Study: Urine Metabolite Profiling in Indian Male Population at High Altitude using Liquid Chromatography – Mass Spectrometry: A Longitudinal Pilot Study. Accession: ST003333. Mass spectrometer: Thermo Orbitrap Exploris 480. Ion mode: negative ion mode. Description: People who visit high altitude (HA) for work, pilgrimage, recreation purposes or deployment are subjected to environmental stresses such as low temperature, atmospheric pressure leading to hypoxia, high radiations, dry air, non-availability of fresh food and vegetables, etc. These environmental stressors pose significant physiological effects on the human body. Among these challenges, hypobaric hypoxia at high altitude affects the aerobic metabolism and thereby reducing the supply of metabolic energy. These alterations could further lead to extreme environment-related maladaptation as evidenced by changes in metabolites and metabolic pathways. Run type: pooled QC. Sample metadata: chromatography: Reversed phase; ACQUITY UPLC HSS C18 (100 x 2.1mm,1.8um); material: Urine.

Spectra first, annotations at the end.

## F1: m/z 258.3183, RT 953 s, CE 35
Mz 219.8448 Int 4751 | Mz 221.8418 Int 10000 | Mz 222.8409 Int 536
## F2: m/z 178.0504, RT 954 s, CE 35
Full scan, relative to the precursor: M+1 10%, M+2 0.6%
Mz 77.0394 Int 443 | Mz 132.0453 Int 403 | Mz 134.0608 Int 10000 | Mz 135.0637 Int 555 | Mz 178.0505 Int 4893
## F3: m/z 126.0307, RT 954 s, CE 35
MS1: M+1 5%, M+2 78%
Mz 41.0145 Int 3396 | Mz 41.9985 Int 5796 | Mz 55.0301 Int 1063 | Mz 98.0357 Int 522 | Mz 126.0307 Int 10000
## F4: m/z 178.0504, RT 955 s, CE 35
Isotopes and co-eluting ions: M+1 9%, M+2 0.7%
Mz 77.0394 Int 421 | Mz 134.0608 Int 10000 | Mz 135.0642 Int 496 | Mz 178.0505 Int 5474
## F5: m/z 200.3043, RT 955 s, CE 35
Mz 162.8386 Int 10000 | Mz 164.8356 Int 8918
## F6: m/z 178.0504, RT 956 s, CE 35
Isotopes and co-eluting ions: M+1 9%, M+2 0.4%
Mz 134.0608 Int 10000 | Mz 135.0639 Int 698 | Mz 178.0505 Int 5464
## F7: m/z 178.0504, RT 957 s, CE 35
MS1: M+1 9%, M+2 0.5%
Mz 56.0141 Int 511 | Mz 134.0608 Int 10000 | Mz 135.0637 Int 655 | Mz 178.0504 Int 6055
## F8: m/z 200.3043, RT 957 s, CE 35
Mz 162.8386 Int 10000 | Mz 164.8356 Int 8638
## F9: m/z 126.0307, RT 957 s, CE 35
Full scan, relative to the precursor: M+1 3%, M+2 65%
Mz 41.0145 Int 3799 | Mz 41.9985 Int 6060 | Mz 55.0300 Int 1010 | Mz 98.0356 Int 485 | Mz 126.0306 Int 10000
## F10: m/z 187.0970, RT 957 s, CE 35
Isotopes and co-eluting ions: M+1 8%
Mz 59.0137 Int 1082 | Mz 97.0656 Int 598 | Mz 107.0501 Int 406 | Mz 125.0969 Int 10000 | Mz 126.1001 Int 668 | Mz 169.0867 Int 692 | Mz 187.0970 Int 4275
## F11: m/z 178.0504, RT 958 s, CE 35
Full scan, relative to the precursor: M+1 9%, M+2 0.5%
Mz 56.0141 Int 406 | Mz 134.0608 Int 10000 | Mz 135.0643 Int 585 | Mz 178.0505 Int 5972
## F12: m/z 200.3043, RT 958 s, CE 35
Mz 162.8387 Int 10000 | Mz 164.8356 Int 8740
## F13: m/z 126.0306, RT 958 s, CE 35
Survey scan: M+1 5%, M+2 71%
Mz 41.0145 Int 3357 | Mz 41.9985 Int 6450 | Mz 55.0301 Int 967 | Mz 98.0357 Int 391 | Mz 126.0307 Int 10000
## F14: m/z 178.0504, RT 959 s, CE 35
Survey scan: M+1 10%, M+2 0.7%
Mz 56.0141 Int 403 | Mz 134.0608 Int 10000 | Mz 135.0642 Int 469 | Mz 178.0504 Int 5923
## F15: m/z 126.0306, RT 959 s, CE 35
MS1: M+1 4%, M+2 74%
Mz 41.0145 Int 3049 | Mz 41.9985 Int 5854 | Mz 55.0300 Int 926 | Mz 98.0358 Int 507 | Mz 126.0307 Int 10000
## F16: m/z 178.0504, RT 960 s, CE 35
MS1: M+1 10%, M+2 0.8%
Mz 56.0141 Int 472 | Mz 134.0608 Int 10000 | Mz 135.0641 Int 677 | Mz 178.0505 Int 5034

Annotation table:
F1 (258.3183): No annotation.
F2 (178.0504): The ion is C9H8NO3-.
F3 (126.0307): Ion C4H4N3O2-, likely [M-H]- of C4H5N3O2; structure open.
Structure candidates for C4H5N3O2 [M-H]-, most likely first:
  2-amino-1-methylimidazole-4,5-dione, CN1C(=N)NC(=O)C1=O 0.12
  2-amino-1,4-dihydropyrimidine-5,6-dione, NC1=NCC(=O)C(=O)N1 0.03
  not listed 0.85
F4 (178.0504): The ion is C9H8NO3-.
F5 (200.3043): Unknown.
F6 (178.0504): The ion is C9H8NO3-.
F7 (178.0504): Main product ions: 134.0608 C8H8NO-, 56.0141 C2H2NO-. The ion is C9H8NO3-. (p = 1.00)
F8 (200.3043): No confident match or formula.
F9 (126.0307): Ion C4H4N3O2-, likely [M-H]- of C4H5N3O2; structure open.
Structure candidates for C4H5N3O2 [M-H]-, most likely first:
  2-amino-1-methylimidazole-4,5-dione, CN1C(=N)NC(=O)C1=O 0.12
  2-amino-1,4-dihydropyrimidine-5,6-dione, NC1=NCC(=O)C(=O)N1 0.03
  not listed 0.85
F10 (187.0970): Ion C9H15O4-, likely [M-H]- of C9H16O4; structure open.
Structure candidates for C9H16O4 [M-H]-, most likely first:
  Azelaic acid, O=C(O)CCCCCCCC(=O)O 0.32
  Aspinonene, CC(O)C=CC(O)(CO)C1OC1C 0.04
  not listed 0.64
F11 (178.0504): The ion is C9H8NO3-.
F12 (200.3043): Not annotated.
F13 (126.0306): Ion C4H4N3O2-, likely [M-H]- of C4H5N3O2; structure open.
Structure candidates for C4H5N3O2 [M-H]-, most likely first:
  2-amino-1-methylimidazole-4,5-dione, CN1C(=N)NC(=O)C1=O 0.12
  2-amino-1,4-dihydropyrimidine-5,6-dione, NC1=NCC(=O)C(=O)N1 0.03
  not listed 0.85
F14 (178.0504): The ion is C9H8NO3-. (p = 1.00)
F15 (126.0306): Ion C4H4N3O2-, likely [M-H]- of C4H5N3O2; structure open.
Structure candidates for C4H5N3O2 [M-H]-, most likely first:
  2-amino-1-methylimidazole-4,5-dione, CN1C(=N)NC(=O)C1=O 0.12
  2-amino-1,4-dihydropyrimidine-5,6-dione, NC1=NCC(=O)C(=O)N1 0.03
  not listed 0.85
F16 (178.0504): The ion is C9H8NO3-.
